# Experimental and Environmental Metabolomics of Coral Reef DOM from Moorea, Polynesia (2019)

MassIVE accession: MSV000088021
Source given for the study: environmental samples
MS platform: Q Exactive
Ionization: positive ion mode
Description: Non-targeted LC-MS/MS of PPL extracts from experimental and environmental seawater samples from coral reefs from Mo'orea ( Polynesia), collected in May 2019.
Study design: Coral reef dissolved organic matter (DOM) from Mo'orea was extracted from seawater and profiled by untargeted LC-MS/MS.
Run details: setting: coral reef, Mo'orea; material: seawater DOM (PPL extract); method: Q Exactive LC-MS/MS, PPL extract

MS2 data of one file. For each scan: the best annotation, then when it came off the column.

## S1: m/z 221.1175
# ++++ (70-100%)
179.1067 [C11H15O2+ (loss of C2H2O)]
# +++ (30-70%)
193.1224 [C12H17O2+ (loss of CO)] 161.0962 [C11H13O+ (loss of C2H4O2)] 137.0961 [C9H13O+ (loss of C4H4O2)]
# ++ (10-30%)
221.1175 [precursor] 175.1119 [C12H15O+ (loss of CH2O2)] 163.0755 [C10H11O2+ (loss of C3H6O)] 151.0755 [C9H11O2+ (loss of C4H6O)] 137.0598 [C8H9O2+ (loss of C5H8O)] 133.1012 [C10H13+ (loss of C3H4O3)]
# + (0-10%)
203.1432 203.1066 [C13H15O2+ (loss of H2O)] 163.1118 [C11H15O+ (loss of C2H2O2)] 161.1322 159.1169 151.1119 [C10H15O+ (loss of C3H2O2)] 135.0805 [C9H11O+ (loss of C4H6O2)] 121.0648 [C8H9O+] 119.0856 [C9H11+] 109.1013 [C8H13+] 109.0648 [C7H9O+] 107.0855 [C8H11+] 105.0700 [C8H9+] 95.0856 [C7H11+] 95.0492 [C6H7O+] 93.0699 [C7H9+]
Annotation: Level 3: related to the [M+H]+ ion of a known compound, C=CCc1cc(OC)c(O)cc1C, with +C2H2O (+42.0106 Da). Likely C13H16O3, observed as [M+H]+. The scaffold is a hypothesis. Retention time: 481 s.

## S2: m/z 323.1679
# ++++ (70-100%)
305.1569 [C18H25O2S+ (loss of H2O)] 85.0650 [C5H9O+]
# +++ (30-70%)
249.0946 [C14H17O2S+ (loss of C4H10O)]
# ++ (10-30%)
323.1658 [precursor] 287.1446 256.1824 [C18H24O+•] 229.1045 [C15H17S+ (loss of C3H10O3)] 211.1484 [C16H19+] 204.0969 [C13H16S+•] 203.0891 [C13H15S+] 198.1405 [C15H18+•] 185.1327 [C14H17+]
# + (0-10%)
269.1339 254.1669 245.1354 [C16H21S+ (loss of C2H6O3)] 236.1559 217.1049 [C14H17S+] 214.0809 196.1249 171.1170 [C13H15+] 159.1170 [C12H15+] 147.1170 [C11H15+] 119.0857 [C9H11+] 109.0650 [C7H9O+] 107.0856 [C8H11+] 99.0441 [C5H7O2+] 95.0856 [C7H11+] 83.0493 [C5H7O+]
Annotation: Tentative composition C18H27O3S+. Retention time: 431 s.

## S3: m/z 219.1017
# ++++ (70-100%)
177.0910 [C11H13O2+ (loss of C2H2O)]
# +++ (30-70%)
191.1066 [C12H15O2+ (loss of CO)]
# ++ (10-30%)
176.0833 [C11H12O2+•] 159.0805 [C11H11O+ (loss of C2H4O2)] 149.0962 [C10H13O+ (loss of C3H2O2)] 111.0441
# + (0-10%)
219.1015 [precursor] 201.0911 173.0962 [C12H13O+ (loss of CH2O2)] 163.1118 [C11H15O+ (loss of C2O2)] 161.0961 [C11H13O+ (loss of C2H2O2)] 161.0598 [C10H9O2+ (loss of C3H6O)] 159.1167 145.1012 [C11H13+ (loss of C2H2O3)] 135.0804 [C9H11O+ (loss of C4H4O2)] 133.0648 [C9H9O+ (loss of C4H6O2)] 131.0856 [C10H11+ (loss of C3H4O3)] 121.0648 [C8H9O+ (loss of C5H6O2)] 109.0649 [C7H9O+]
Annotation: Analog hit: 7,8-dihydroxy-3,5,7-trimethyl-8H-isochromen-6-one | CC1=CC2=C(C)C(=O)C(C)(O)C(O)C2=CO1 | [M+H-H2O]+ | delta +14.0157 | +CH2. That gives C13H15O3+. The formula is firmer than the structure. Retention time: 440 s.

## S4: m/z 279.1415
# ++++ (70-100%)
279.1410 [precursor]
# +++ (30-70%)
243.1200 [C16H19S+ (loss of 2 H2O)] 219.0839 [C13H15OS+ (loss of C3H8O)] 204.0968 [C13H16S+•] 185.1325 [C14H17+ (loss of C2H6O2S)]
# ++ (10-30%)
228.0969 [C15H16S+•] 215.0890 [C14H15S+ (loss of C2H8O2)] 207.0838 [C12H15OS+ (loss of C4H8O)] 203.0888 [C13H15S+ (loss of C3H8O2)] 201.0733 [C13H13S+ (loss of C3H10O2)] 189.0733 [C12H13S+ (loss of C4H10O2)] 177.0734 [C11H13S+] 175.0577 [C11H11S+] 165.0733 [C10H13S+] 161.0420 [C10H9S+]
# + (0-10%)
261.1304 [C16H21OS+ (loss of H2O)] 233.0994 [C14H17OS+ (loss of C2H6O)] 228.1508 [C16H20O+•] 221.1173 219.1382 [C14H19O2+ (loss of C2H4S)] 214.0811 [C14H14S+•] 213.0732 [C14H13S+ (loss of C2H10O2)] 210.1403 203.1068 [C13H15O2+ (loss of C3H8S)] 200.0655 [C13H12S+•] 191.0888 [C12H15S+ (loss of C4H8O2)] 186.0499 175.1117 [C12H15O+]
Annotation: Tentative composition C16H23O2S+. Retention time: 421 s.

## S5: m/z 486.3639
# ++++ (70-100%)
117.0911 [C6H13O2+]
# +++ (30-70%)
175.1331 [C9H19O3+]
# ++ (10-30%)
233.1750 [C12H25O4+] 115.0755 [C6H11O2+] 103.0754 [C5H11O2+]
# + (0-10%)
469.3387 [C23H49O9+ (loss of NH3)] 295.2123 291.2172 237.1696 183.1016 [C10H15O3+] 165.0912 161.1174 [C8H17O3+] 123.0806 109.0649 107.0856 101.0962 101.0598 99.0806 [C6H11O+] 99.0442 [C5H7O2+] 97.0649 [C6H9O+] 89.0599
Annotation: Ion C23H52NO9+, likely [M+NH4]+ of C23H48O9; structure open. Retention time: 434 s.
Structure candidates for C23H48O9 [M+NH4]+, most likely first: CC(O)COC(C)COC(C)COC(C)COC(C)COC(C)COC(C)COCCO (in silico), p=0.06 | CC(CO)OCC(C)OCC(C)OCC(C)OCC(C)OCC(C)OCC(C)OCCO (in silico), p=0.05 | not listed, p=0.89

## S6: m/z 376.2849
# ++++ (70-100%)
247.1331 [C15H19O3+]
# ++ (10-30%)
376.2854 [precursor] 333.2663 [C21H35NO2+•] 205.1224 [C13H17O2+] 189.0910 [C12H13O2+] 187.1118 [C13H15O+]
# + (0-10%)
290.2477 [C19H32NO+ (loss of C4H6O2)] 276.1960 [C17H26NO2+] 229.1225 219.1381 [C14H19O2+] 191.1067 165.0911 [C10H13O2+] 161.0962 159.1169 [C12H15+] 137.0962 130.1591 123.0805 109.0285 99.0441
Annotation: Composition C23H38NO3+; not identified further. Retention time: 423 s.

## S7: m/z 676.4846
# ++++ (70-100%)
117.0911 [C6H13O2+]
# +++ (30-70%)
175.1331 [C9H19O3+]
# ++ (10-30%)
233.1750 [C12H25O4+] 115.0755 [C6H11O2+] 89.0598 [C4H9O2+]
# + (0-10%)
291.2174 253.1647 195.1228 [C8H19O5+] 177.1124 [C8H17O4+] 133.0860 [C6H13O3+] 101.0964 [C6H13O+] 99.0805 [C6H11O+] 87.0443
Annotation: Ion C32H70NO13+, likely [M+NH4]+ of C32H66O13; structure open. Likely class: Organooxygen compounds. Retention time: 487 s.
Structure candidates for C32H66O13 [M+NH4]+, most likely first: CC(CO)OCC(C)OCC(C)OCC(C)OCC(C)OCC(C)OCC(C)OCC(C)OCCOCCOCCOCCO (in silico), p=0.10 | not listed, p=0.90

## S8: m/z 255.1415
# ++++ (70-100%)
147.1170 [C11H15+] 135.1169 [C10H15+] 119.0856 [C9H11+]
# +++ (30-70%)
255.1411 [precursor] 145.1013 [C11H13+] 137.0962 [C9H13O+] 133.1012 [C10H13+] 121.1013 107.0856 [C8H11+] 95.0856 [C7H11+] 93.0700 [C7H9+]
# ++ (10-30%)
237.1854 219.1386 [C14H19O2+ (loss of H4S)] 213.1309 [C12H21OS+ (loss of C2H2O)] 187.1484 [C14H19+ (loss of H4O2S)] 179.0890 [C11H15S+ (loss of C3H8O2)] 177.1276 [C12H17O+ (loss of C2H6OS)] 175.1483 [C13H19+ (loss of CH4O2S)] 161.1325 [C12H17+ (loss of C2H6O2S)] 159.1171 [C12H15+ (loss of C2H8O2S)] 149.0964 [C10H13O+] 123.1169 [C9H15+] 123.0805 109.1013 [C8H13+] 109.0649 [C7H9O+] 105.0700 [C8H9+] 103.0213 [C4H7OS+] 81.0701 [C6H9+]
Annotation: Composition C14H23O2S+; not identified further. Retention time: 414 s.

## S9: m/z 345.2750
# ++++ (70-100%)
154.1228 [C9H16NO+]
# ++ (10-30%)
327.2645 [C18H35N2O3+ (loss of H2O)] 214.1803 [C12H24NO2+] 112.0757 [C6H10NO+]
# + (0-10%)
172.1334
Annotation: Ion C18H37N2O4+, likely [M+H]+ of C18H36N2O4; structure open. Retention time: 434 s.

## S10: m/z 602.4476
# ++++ (70-100%)
117.0911 [C6H13O2+]
# +++ (30-70%)
175.1331 [C9H19O3+]
# ++ (10-30%)
233.1750 [C12H25O4+] 115.0755 [C6H11O2+]
# + (0-10%)
291.2174 161.1175 [C8H17O3+] 103.0755 [C5H11O2+] 101.0962 [C6H13O+] 99.0806 [C6H11O+] 97.0649
Annotation: Ion C29H64NO11+, likely [M+NH4]+ of C29H60O11; structure open. Retention time: 515 s.

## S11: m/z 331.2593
# ++++ (70-100%)
156.1385 [C9H18NO+]
# +++ (30-70%)
130.1591 [C8H20N+]
# ++ (10-30%)
331.2585 [precursor] 313.2486 [C17H33N2O3+ (loss of H2O)] 200.1646 [C11H22NO2+] 100.0758 [C5H10NO+]
# + (0-10%)
295.2276 277.2168 202.1075 184.0970 114.0915 96.0808 [C6H10N+] 95.0856
Annotation: Ion C17H35N2O4+, likely [M+H]+ of C17H34N2O4; structure open. Retention time: 529 s.

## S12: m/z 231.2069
# ++++ (70-100%)
156.1386 [C9H18NO+ (loss of C3H9NO)]
# ++ (10-30%)
231.2071 [precursor] 213.1277 189.1276 173.0965 100.0758 [C5H10NO+]
# + (0-10%)
214.1798 213.1637 203.1431 203.1066 189.0913 187.1120 185.1327 173.1325 171.1170 161.0963 159.1170 157.1013 145.1012 143.0858 141.0467 133.1012 131.0857 130.1593 [C8H20N+] 119.0857 [C9H11+] 109.0650 [C7H9O+] 105.0701 [C8H9+] 95.0493 [C6H7O+]
Annotation: Ion C12H27N2O2+, likely [M+H]+ of C12H26N2O2; structure open. Retention time: 461 s.
Structure candidates for C12H26N2O2 [M+H]+, most likely first: 1,1-dibutyl-3-(3-hydroxypropyl)urea, CCCCN(CCCC)C(=O)NCCCO, p=0.10 | not listed, p=0.90

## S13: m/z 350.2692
# ++++ (70-100%)
221.1174 [C13H17O3+]
# +++ (30-70%)
350.2694 [precursor] 130.1592 [C8H20N+]
# + (0-10%)
207.1381 [C13H19O2+] 205.0862 175.1119 [C12H15O+]
Annotation: Composition C21H36NO3+; not identified further. Retention time: 446 s.

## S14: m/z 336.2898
# ++++ (70-100%)
207.1381 [C13H19O2+]
# +++ (30-70%)
336.2898 [precursor] 130.1591 [C8H20N+]
# ++ (10-30%)
200.1646 [C11H22NO2+]
# + (0-10%)
177.1275 [C12H17O+] 156.1385 [C9H18NO+] 99.0441 87.0442 [C4H7O2+]
Annotation: Composition C21H38NO2+; not identified further. Retention time: 522 s.

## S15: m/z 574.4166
# ++++ (70-100%)
117.0911 [C6H13O2+]
# +++ (30-70%)
175.1331 [C9H19O3+]
# ++ (10-30%)
233.1751 [C12H25O4+] 133.0860 [C6H13O3+] 115.0755 [C6H11O2+] 89.0598 [C4H9O2+]
# + (0-10%)
291.2167 267.1809 [C12H27O6+] 209.1382 191.1280 [C9H19O4+] 172.1335 [C9H18NO2+] 154.1227 [C9H16NO+] 151.0969 103.0756 [C5H11O2+] 101.0962 99.0805 [C6H11O+] 97.0649 87.0443
Annotation: Ion C27H60NO11+, likely [M+NH4]+ of C27H56O11; structure open. Likely class: Organooxygen compounds. Retention time: 444 s.
Structure candidates for C27H56O11 [M+NH4]+, most likely first: CC(O)COC(C)COC(C)COC(C)COC(C)COC(C)COC(C)COC(C)COC(CO)CO (in silico), p=0.07 | CC(CO)OCC(C)OCC(C)OCC(C)OCC(C)OCC(C)OCC(C)OCCOCCOCCO (in silico), p=0.07 | not listed, p=0.86

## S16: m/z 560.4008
# ++++ (70-100%)
117.0911 [C6H13O2+]
# +++ (30-70%)
175.1331 [C9H19O3+] 89.0599 [C4H9O2+]
# ++ (10-30%)
233.1751 [C12H25O4+] 195.1230 [C8H19O5+] 133.0860 [C6H13O3+]
# + (0-10%)
543.3757 369.2474 311.2063 [C14H31O7+] 291.2171 253.1644 [C11H25O6+] 177.1125 [C8H17O4+] 115.0754 [C6H11O2+] 101.0962 99.0806 [C6H11O+] 99.0443 [C5H7O2+] 87.0443
Annotation: Ion C26H58NO11+, likely [M+NH4]+ of C26H54O11; structure open. Retention time: 412 s.
Structure candidates for C26H54O11 [M+NH4]+, most likely first: CC(CO)OCC(C)OCC(C)OCC(C)OCC(C)OCC(C)OCCOCCOCCOCCO (in silico), p=0.18 | not listed, p=0.82

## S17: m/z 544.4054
# ++++ (70-100%)
117.0911 [C6H13O2+]
# +++ (30-70%)
175.1331 [C9H19O3+]
# ++ (10-30%)
233.1749 [C12H25O4+] 115.0755 [C6H11O2+] 103.0754 [C5H11O2+]
# + (0-10%)
527.3797 291.2171 192.1384 [C12H18NO+] 161.1176 [C8H17O3+] 101.0963 99.0806 [C6H11O+]
Annotation: Ion C26H58NO10+, likely [M+NH4]+ of C26H54O10; structure open. Retention time: 476 s.
Structure candidates for C26H54O10 [M+NH4]+, most likely first: CC(O)COC(C)COC(C)COC(C)COC(C)COC(C)COC(C)COC(C)COCCO (in silico), p=0.10 | CC(CO)OCC(C)OCC(C)OCC(C)OCC(C)OCC(C)OCC(C)OCC(C)OCCO (in silico), p=0.05 | not listed, p=0.85

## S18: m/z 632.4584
# ++++ (70-100%)
117.0911 [C6H13O2+]
# +++ (30-70%)
175.1331 [C9H19O3+]
# ++ (10-30%)
233.1750 [C12H25O4+] 133.0860 [C6H13O3+] 115.0755 [C6H11O2+] 89.0598 [C4H9O2+]
# + (0-10%)
291.2169 191.1280 151.0967 103.0756 101.0961 99.0805 [C6H11O+] 97.0648
Annotation: Ion C30H66NO12+, likely [M+NH4]+ of C30H62O12; structure open. Retention time: 482 s.
Structure candidates for C30H62O12 [M+NH4]+, most likely first: CC(CO)OCC(C)OCC(C)OCC(C)OCC(C)OCC(C)OCC(C)OCC(C)OCCOCCOCCO (in silico), p=0.09 | COCCOCC(O)COC(C)COC(C)COC(C)COC(C)COC(C)COC(C)COC(C)COC(C)CO, p=0.03 | not listed, p=0.88

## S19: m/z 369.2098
# ++++ (70-100%)
369.2102 [precursor] 279.1415 [C16H23O2S+ (loss of C4H10O2)]
# +++ (30-70%)
293.1573 [C17H25O2S+ (loss of C3H8O2)]
# ++ (10-30%)
351.2001 [C20H31O3S+ (loss of H2O)] 333.1898 229.1590 [C16H21O+] 220.9461 205.1052 [C13H17S+] 191.0891 [C12H15S+] 177.0734 [C11H13S+] 163.0578 [C10H11S+] 159.1170 [C12H15+] 151.0754 [C9H11O2+] 149.0963 [C10H13O+] 147.1171 [C11H15+] 145.1012 [C11H13+] 133.1013 [C10H13+] 123.0806 121.1013 119.0857 [C9H11+] 109.0650 [C7H9O+] 107.0856 [C8H11+] 105.0699 [C8H9+] 99.0442 [C5H7O2+] 95.0856 [C7H11+] 95.0492 [C6H7O+] 93.0701 [C7H9+] 85.0650 [C5H9O+]
Annotation: Level 4: C20H33O4S+. Retention time: 408 s.

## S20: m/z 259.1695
# ++++ (70-100%)
259.1696 [precursor]
# +++ (30-70%)
177.1276 [C12H17O+ (loss of C5H6O)] 109.0649 [C7H9O+]
# ++ (10-30%)
241.1988 241.1590 [C17H21O+ (loss of H2O)] 201.1275 [C14H17O+ (loss of C3H6O)] 161.0963 [C11H13O+ (loss of C6H10O)] 159.1171 [C12H15+] 157.1015 [C12H13+] 135.0806 [C9H11O+] 133.1013 [C10H13+] 121.0649 [C8H9O+] 119.0857 [C9H11+] 107.0857 [C8H11+] 93.0700 [C7H9+] 83.0494 [C5H7O+] 81.0702 [C6H9+]
# + (0-10%)
203.1069 [C13H15O2+ (loss of C4H8)] 199.1483 [C15H19+ (loss of C2H4O2)] 199.1120 [C14H15O+ (loss of C3H8O)] 185.0964 [C13H13O+ (loss of C4H10O)] 175.1121 [C12H15O+ (loss of C5H8O)] 159.0808 [C11H11O+] 151.1120 [C10H15O+] 135.1169 [C10H15+] 121.1013 109.1013 [C8H13+] 105.0700 [C8H9+]
Annotation: Composition C17H23O2+; not identified further. Retention time: 493 s.
